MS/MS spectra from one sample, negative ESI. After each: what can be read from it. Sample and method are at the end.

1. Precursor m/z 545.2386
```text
    313.1808 ... 999 <C20H25O3->
    545.2389 ... 515 <C29H37O10- (precursor)>
    203.0351 ... 308 <C11H7O4->
    345.2072 ... 289 <C21H29O4->
    172.0531 ... 284 <C11H8O2-•>
    357.1707 ... 246 <C21H25O5- (C8H12O5 lost)>
    161.0246 ... 190 <C9H5O3->
    513.2130 ... 143 <C28H33O9- (CH4O lost)>
    314.1842 ... 142
    93.0347 ... 130 <C6H5O->
```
Ion C29H37O10-, likely [M-H]- of C29H38O10; structure open. Confidence 0.98. Energy setting: 27.5.

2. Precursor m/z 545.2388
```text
    327.1966 ... 999 <C21H27O3->
    371.1865 ... 678 <C22H27O5- (C7H10O5 lost)>
    527.2284 ... 615 <C29H35O9- (H2O lost)>
    159.0454 ... 286 <C10H7O2->
    161.0247 ... 215 <C9H5O3->
    359.0773 ... 210 <C18H15O8- (C11H22O2 lost)>
    176.0481 ... 200 <C10H8O3-•>
    203.0352 ... 200 <C11H7O4->
    345.2075 ... 168 <C21H29O4->
    93.0347 ... 159 <C6H5O->
```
Ion C29H37O10-, likely [M-H]- of C29H38O10; structure open. Confidence 0.99. Energy setting: 27.5.

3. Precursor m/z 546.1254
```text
    61.9883 ... 999
    173.0457 ... 488 <C7H9O5->
    337.0930 ... 444 <C16H17O8->
    163.0403 ... 176 <C9H7O3->
    93.0347 ... 116 <C6H5O->
    119.0504 ... 107 <C8H7O->
    483.1295 ... 98
    137.0246 ... 89 <C7H5O3->
    319.0824 ... 47 <C16H15O7->
    338.0959 ... 45
```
Tentative composition C25H24NO13-. Confidence 0.57. Energy setting: 27.5.

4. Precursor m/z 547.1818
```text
    167.0351 ... 999 <C8H7O4->
    341.0667 ... 892 <C18H13O7->
    125.0246 ... 812 <C6H5O3->
    385.1293 ... 724 <C21H21O7- (C6H10O5 lost)>
    189.0195 ... 495
    123.0454 ... 479 <C7H7O2->
    217.0141 ... 329
    177.0195 ... 242 <C9H5O4->
    300.0277 ... 236 <C15H8O7-•>
    271.0246 ... 211
```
Ion C27H31O12-, likely [M-H]- of C27H32O12; structure open. Confidence 0.94. Energy setting: 27.5.

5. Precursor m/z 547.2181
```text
    219.0300 ... 999 <C11H7O5->
    345.1710 ... 966 <C20H25O5->
    547.2180 ... 859 <C28H35O11- (precursor)>
    147.0454 ... 830 <C9H7O2->
    175.0404 ... 634 <C10H7O3->
    301.1811 ... 600 <C19H25O3->
    519.2237 ... 596 <C27H35O10- (CO lost)>
    375.0721 ... 514 <C18H15O9- (C10H20O2 lost)>
    393.0828 ... 500 <C18H17O10- (C10H18O lost)>
    135.0456 ... 493 <C8H7O2->
```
Composition C28H35O11-; not identified further. Confidence 0.98. Energy setting: 27.5.

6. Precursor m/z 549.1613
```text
    243.0664 ... 999 <C14H11O4->
    152.0118 ... 727 <C7H4O4-•>
    125.0247 ... 591 <C6H5O3->
    57.0345 ... 558 <C3H5O->
    99.0454 ... 480 <C5H7O2->
    135.0091 ... 459
    108.0220 ... 275 <C6H4O2-•>
    69.0347 ... 170 <C4H5O->
    387.1089 ... 164 <C20H19O8- (C6H10O5 lost)>
    59.0139 ... 158 <C2H3O2->
```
Ion C26H29O13-, likely [M-H]- of C26H30O13; structure open. Class: Saccharolipids. Confidence 0.99. Energy setting: 27.5.

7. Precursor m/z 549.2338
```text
    357.1707 ... 999 <C21H25O5- (C7H12O6 lost)>
    313.1808 ... 819 <C20H25O3->
    191.0562 ... 735 <C7H11O6->
    173.0457 ... 659 <C7H9O5->
    331.1915 ... 399 <C20H27O4->
    159.0453 ... 347 <C10H7O2->
    176.0480 ... 327 <C10H8O3-•>
    93.0347 ... 257 <C6H5O->
    161.0247 ... 190 <C9H5O3->
    375.1814 ... 155 <C21H27O6- (C7H10O5 lost)>
```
Composition C28H37O11-; not identified further. Confidence 1.00. Energy setting: 27.5.

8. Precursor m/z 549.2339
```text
    191.0564 ... 999 <C7H11O6->
    357.1710 ... 529 <C21H25O5- (C7H12O6 lost)>
    531.2231 ... 163 <C28H35O10- (H2O lost)>
    313.1810 ... 159 <C20H25O3->
    85.0296 ... 136 <C4H5O2->
    329.1761 ... 129 <C20H25O4->
    203.0352 ... 94 <C11H7O4->
    358.1746 ... 81
    93.0347 ... 78 <C6H5O->
    174.0325 ... 77
```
Composition C28H37O11-; not identified further. Confidence 1.00. Energy setting: 27.5.

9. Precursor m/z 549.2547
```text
    549.2547 ... 999 <C25H41O13- (precursor)>
    101.0246 ... 662 <C4H5O3->
    71.0139 ... 655 <C3H3O2->
    59.0138 ... 547 <C2H3O2->
    89.0246 ... 353 <C3H5O3->
    161.0458 ... 340 <C6H9O5->
    113.0247 ... 330 <C5H5O3->
    85.0296 ... 309 <C4H5O2->
    387.2025 ... 184 <C19H31O8- (C6H10O5 lost)>
    207.1391 ... 183 <C13H19O2->
```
Composition C25H41O13-; not identified further. Confidence 1.00. Energy setting: 27.5.

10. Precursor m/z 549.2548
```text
    59.0138 ... 999 <C2H3O2->
    89.0246 ... 963 <C3H5O3->
    71.0139 ... 891 <C3H3O2->
    549.2548 ... 800 <C25H41O13- (precursor)>
    101.0246 ... 551 <C4H5O3->
    119.0353 ... 410 <C4H7O4->
    113.0247 ... 357 <C5H5O3->
    179.0564 ... 239 <C6H11O6->
    85.0296 ... 202 <C4H5O2->
    161.0459 ... 153 <C6H9O5->
```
Composition C25H41O13-; not identified further. Confidence 1.00. Energy setting: 27.5.

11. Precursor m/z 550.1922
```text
    313.1448 ... 999 <C19H21O4->
    243.1390 ... 511 <C16H19O2->
    487.1973 ... 405
    269.1544 ... 305 <C18H21O2->
    61.9884 ... 289
    173.0458 ... 229 <C7H9O5->
    191.0562 ... 158 <C7H11O6->
    314.1474 ... 124
    230.0583 ... 113 <C13H10O4-•>
    93.0346 ... 102 <C6H5O->
```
Composition C26H32NO12-; not identified further. Confidence 0.95. Energy setting: 27.5.

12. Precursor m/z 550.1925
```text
    313.1447 ... 999 <C19H21O4->
    487.1971 ... 390
    243.1391 ... 379 <C16H19O2->
    173.0456 ... 246 <C7H9O5->
    191.0564 ... 205 <C7H11O6->
    173.0609 ... 182 <C11H9O2->
    199.0768 ... 168 <C13H11O2->
    61.9884 ... 164
    269.1556 ... 148 <C18H21O2->
    93.0347 ... 129 <C6H5O->
```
Composition C26H32NO12-; not identified further. Confidence 0.95. Energy setting: 27.5.

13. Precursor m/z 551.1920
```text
    551.1921 ... 999 <C30H31O10- (precursor)>
    134.0377 ... 786 <C8H6O2-•>
    193.0508 ... 377 <C10H9O4->
    135.0458 ... 269 <C8H7O2->
    179.0352 ... 241 <C9H7O4->
    161.0249 ... 120 <C9H5O3->
    137.0247 ... 86 <C7H5O3->
    133.0298 ... 82 <C8H5O2->
    149.0611 ... 79 <C9H9O2->
    178.0271 ... 75
```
Ion C30H31O10-, likely [M-H]- of C30H32O10; structure open. Confidence 1.00. Energy setting: 27.5.

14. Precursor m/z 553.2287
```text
    343.1553 ... 999 <C20H23O5->
    191.0564 ... 477 <C7H11O6->
    535.2186 ... 295 <C27H35O11- (H2O lost)>
    287.1652 ... 110 <C18H23O3->
    344.1584 ... 109
    317.1759 ... 104 <C19H25O4->
    133.0299 ... 84 <C8H5O2->
    161.0247 ... 78 <C9H5O3->
    135.0456 ... 66 <C8H7O2->
    85.0296 ... 62 <C4H5O2->
```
Ion C27H37O12-, likely [M-H]- of C27H38O12; structure open. Confidence 0.97. Energy setting: 27.5.

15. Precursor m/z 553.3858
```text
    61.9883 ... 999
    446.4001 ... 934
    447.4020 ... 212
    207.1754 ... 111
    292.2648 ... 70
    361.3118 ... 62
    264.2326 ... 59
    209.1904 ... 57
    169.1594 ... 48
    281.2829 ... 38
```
Not annotated. Energy setting: 27.5.

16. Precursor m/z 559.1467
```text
    178.9988 ... 999
    559.1450 ... 796 <C27H27O13- (precursor)>
    151.0040 ... 775
    397.0930 ... 717 <C21H17O8- (C6H10O5 lost)>
    215.0715 ... 273 <C13H11O3->
    107.0141 ... 245
    125.0247 ... 208 <C6H5O3->
    152.0120 ... 172 <C7H4O4-•>
    169.0145 ... 149 <C7H5O5->
    403.1394 ... 130 <C21H23O8- (C6H4O5 lost)>
```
Ion C27H27O13-, likely [M-H]- of C27H28O13; structure open. Confidence 0.95. Energy setting: 27.5.

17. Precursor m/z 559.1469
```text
    178.9989 ... 999
    151.0040 ... 874
    559.1447 ... 859 <C27H27O13- (precursor)>
    397.0931 ... 738 <C21H17O8- (C6H10O5 lost)>
    215.0714 ... 277 <C13H11O3->
    107.0141 ... 225
    125.0247 ... 200 <C6H5O3->
    152.0120 ... 168 <C7H4O4-•>
    403.1404 ... 165 <C21H23O8- (C6H4O5 lost)>
    169.0146 ... 155 <C7H5O5->
```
Ion C27H27O13-, likely [M-H]- of C27H28O13; structure open. Confidence 0.95. Energy setting: 27.5.

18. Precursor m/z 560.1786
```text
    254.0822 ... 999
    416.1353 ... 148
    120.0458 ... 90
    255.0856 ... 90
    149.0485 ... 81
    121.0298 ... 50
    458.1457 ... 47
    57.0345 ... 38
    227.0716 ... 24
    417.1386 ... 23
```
Unknown. Energy setting: 27.5.

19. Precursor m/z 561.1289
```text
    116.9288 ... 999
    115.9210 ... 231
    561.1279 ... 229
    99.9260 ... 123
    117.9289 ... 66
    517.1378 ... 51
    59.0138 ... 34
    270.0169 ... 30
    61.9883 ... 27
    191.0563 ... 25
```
Unassigned. Energy setting: 27.5.

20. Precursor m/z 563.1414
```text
    563.1412 ... 999 <C26H27O14- (precursor)>
    353.0669 ... 352 <C19H13O7->
    383.0771 ... 231 <C20H15O8- (C6H12O6 lost)>
    297.0769 ... 174 <C17H13O5->
    325.0719 ... 77 <C18H13O6->
    443.0986 ... 76 <C22H19O10- (C4H8O4 lost)>
    473.1086 ... 56 <C23H21O11- (C3H6O3 lost)>
    365.0670 ... 48 <C20H13O7- (C6H14O7 lost)>
    283.0621 ... 41 <C16H11O5->
    295.0615 ... 41 <C17H11O5->
```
[M-H]- of C26H28O14: O=c1cc(-c2ccc(O)cc2)oc2c(C3OC(CO)C(O)C(O)C3O)c(O)c(C3OC(CO)C(O)C3O)c(O)c12, or an isomer much like it. Confidence 1.00. Energy setting: 27.5.
Candidates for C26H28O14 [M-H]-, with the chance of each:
0.14 Schaftoside, O=c1cc(-c2ccc(O)cc2)oc2c(C3OCC(O)C(O)C3O)c(O)c(C3OC(CO)C(O)C(O)C3O)c(O)c12
0.11 Isoschaftoside, O=c1cc(-c2ccc(O)cc2)oc2c(C3OC(CO)C(O)C(O)C3O)c(O)c(C3OCC(O)C(O)C3O)c(O)c12
0.05 Apigenin 6-C-glucoside 8-C-arabinoside, O=c1cc(-c2ccc(O)cc2)oc2c(C3OC(CO)C(O)C3O)c(O)c(C3OC(CO)C(O)C(O)C3O)c(O)c12
0.03 O=c1cc(-c2ccc(O)cc2)oc2c(C3OC(CO)C(O)C(O)C3O)c(O)c(C3OC(CO)C(O)C3O)c(O)c12
0.67 other

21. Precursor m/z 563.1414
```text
    563.1411 ... 999 <C26H27O14- (precursor)>
    353.0667 ... 334 <C19H13O7->
    383.0772 ... 195 <C20H15O8- (C6H12O6 lost)>
    89.0246 ... 194 <C3H5O3->
    297.0768 ... 161 <C17H13O5->
    443.0985 ... 103 <C22H19O10- (C4H8O4 lost)>
    325.0721 ... 65 <C18H13O6->
    473.1091 ... 63 <C23H21O11- (C3H6O3 lost)>
    179.0565 ... 61 <C6H11O6->
    59.0138 ... 56 <C2H3O2->
```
[M-H]- of C26H28O14: O=c1cc(-c2ccc(O)cc2)oc2c(C3OC(CO)C(O)C(O)C3O)c(O)c(C3OC(CO)C(O)C3O)c(O)c12, or an isomer much like it. Confidence 0.97. Energy setting: 27.5.
Candidates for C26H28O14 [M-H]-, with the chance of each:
0.14 Schaftoside, O=c1cc(-c2ccc(O)cc2)oc2c(C3OCC(O)C(O)C3O)c(O)c(C3OC(CO)C(O)C(O)C3O)c(O)c12
0.11 Isoschaftoside, O=c1cc(-c2ccc(O)cc2)oc2c(C3OC(CO)C(O)C(O)C3O)c(O)c(C3OCC(O)C(O)C3O)c(O)c12
0.05 Apigenin 6-C-glucoside 8-C-arabinoside, O=c1cc(-c2ccc(O)cc2)oc2c(C3OC(CO)C(O)C3O)c(O)c(C3OC(CO)C(O)C(O)C3O)c(O)c12
0.03 O=c1cc(-c2ccc(O)cc2)oc2c(C3OC(CO)C(O)C(O)C3O)c(O)c(C3OC(CO)C(O)C3O)c(O)c12
0.67 other

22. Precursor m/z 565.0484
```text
    78.9591 ... 999 <O3P->
    323.0287 ... 622 <C9H12N2O9P->
    96.9698 ... 409 <H2O4P->
    565.0482 ... 282 <C15H23N2O17P2- (precursor)>
    158.9257 ... 158
    241.0120 ... 94 <C6H10O8P->
    111.0203 ... 79 <C4H3N2O2->
    211.0014 ... 50 <C5H8O7P->
    384.9848 ... 46 <C9H11N2O11P2- (C6H12O6 lost)>
    272.9568 ... 42
```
C15H24N2O17P2, seen as [M-H]-. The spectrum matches Uridine diphosphate glucose, O=c1ccn(C2OC(COP(=O)(O)OP(=O)(O)OC3OC(CO)C(O)C(O)C3O)C(O)C2O)c(=O)[nH]1 (MSI level 2). Stereochemistry is not determined. Compound class: Nucleosides, nucleotides, and analogues > Pyrimidine nucleotides. Energy setting: 27.5.

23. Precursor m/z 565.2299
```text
    403.1765 ... 999 <C22H27O7- (C6H10O5 lost)>
    181.0509 ... 316 <C9H9O4->
    166.0273 ... 262 <C8H6O4-•>
    404.1797 ... 151
    388.1530 ... 97
    373.1292 ... 86 <C20H21O7- (C8H16O5 lost)>
    151.0039 ... 73
    167.0351 ... 73 <C8H7O4->
    139.0040 ... 67
    152.0118 ... 53
```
Composition C28H37O12-; not identified further. Confidence 1.00. Energy setting: 27.5.

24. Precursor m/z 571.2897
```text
    571.2896 ... 999 <C25H48O12P- (precursor)>
    255.2330 ... 731 <C16H31O2->
    78.9592 ... 539 <O3P->
    152.9962 ... 537 <C3H6O5P->
    241.0121 ... 297 <C6H10O8P->
    96.9698 ... 133 <H2O4P->
    256.2365 ... 76
    315.0490 ... 76 <C9H16O10P->
    391.2256 ... 42 <C19H36O6P- (C6H12O6 lost)>
    223.0013 ... 24
```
LPI 16:0, C25H49O12P, [M-H]-; lysophosphatidylinositol by its class-specific fragments. Energy setting: 27.5.

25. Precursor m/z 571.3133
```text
    209.1185 ... 999 <C12H17O3->
    59.0139 ... 317 <C2H3O2->
    61.9884 ... 222
    227.1291 ... 122 <C12H19O4->
    210.1218 ... 65
    171.1029 ... 48 <C9H15O3->
    83.0503 ... 38
    543.2208 ... 27
    163.1138 ... 25
    191.0560 ... 24
```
Composition C29H47O11-; not identified further. Confidence 0.97. Energy setting: 27.5.

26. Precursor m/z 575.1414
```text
    575.1411 ... 999 <C27H27O14- (precursor)>
    353.0666 ... 310 <C19H13O7->
    489.1037 ... 198 <C23H21O12- (C4H6O2 lost)>
    369.0614 ... 190 <C19H13O8->
    297.0771 ... 171 <C17H13O5->
    473.1086 ... 166 <C23H21O11- (C4H6O3 lost)>
    383.0771 ... 150 <C20H15O8- (C7H12O6 lost)>
    283.0614 ... 107 <C16H11O5->
    311.0560 ... 105 <C17H11O6->
    399.0727 ... 100 <C20H15O9- (C7H12O5 lost)>
```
Ion C27H27O14-, likely [M-H]- of C27H28O14; structure open. Class: Flavonoids. Confidence 0.98. Energy setting: 27.5.
Candidates, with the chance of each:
0.08 CC1OC(c2c(O)c(C3OC(CO)C(O)C(O)C3O)c3oc(-c4ccc(O)cc4)cc(=O)c3c2O)C(O)C(O)C1=O as [M-H]- (in silico)
0.03 Vicenin 2, O=c1cc(-c2ccc(O)cc2)oc2c(C3OC(CO)C(O)C(O)C3O)c(O)c(C3OC(CO)C(O)C(O)C3O)c(O)c12 as [M-H-H2O]-
0.89 other

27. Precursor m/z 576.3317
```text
    379.2856 ... 999 <C23H39O4- (C5H12NO5P lost)>
    61.9884 ... 382
    380.2891 ... 157
    576.3316 ... 144 <C28H51NO9P- (precursor)>
    78.9591 ... 94 <O3P->
    347.2591 ... 89 <C22H35O3->
    191.0564 ... 66 <C7H11O6->
    93.0347 ... 44 <C6H5O->
    214.0488 ... 30
    173.0459 ... 29
```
Composition C28H51NO9P-; not identified further. Class: Glycerophospholipids. Confidence 0.92. Energy setting: 27.5.

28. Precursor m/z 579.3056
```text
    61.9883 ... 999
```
No confident match or formula. Energy setting: 27.5.

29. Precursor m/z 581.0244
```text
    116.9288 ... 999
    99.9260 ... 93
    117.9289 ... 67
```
No annotation. Energy setting: 27.5.

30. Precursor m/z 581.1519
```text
    209.0457 ... 999 <C10H9O5->
    239.0562 ... 993 <C11H11O6->
    167.0353 ... 615 <C8H7O4->
    125.0247 ... 471
    269.0666 ... 420 <C12H13O7->
    401.0876 ... 406 <C20H17O9- (C6H12O6 lost)>
    371.0774 ... 399 <C19H15O8->
    123.0455 ... 303
    197.0460 ... 203 <C9H9O5->
    461.1089 ... 187 <C22H21O11- (C4H8O4 lost)>
```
C26H30O15, [M-H]-: O=C1CC(c2ccc(O)c(O)c2)Oc2c1c(OC1OC(CO)C(O)C(O)C1O)cc(O)c2C1OCC(O)C(O)C1O or an isomer (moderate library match). Energy setting: 27.5.

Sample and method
Species named by the depositors: Houttuynia cordata
Acquired on: Q Exactive
Data set: Reference metabolome of Houttuynia cordata, several tissues, redundant spectra removed
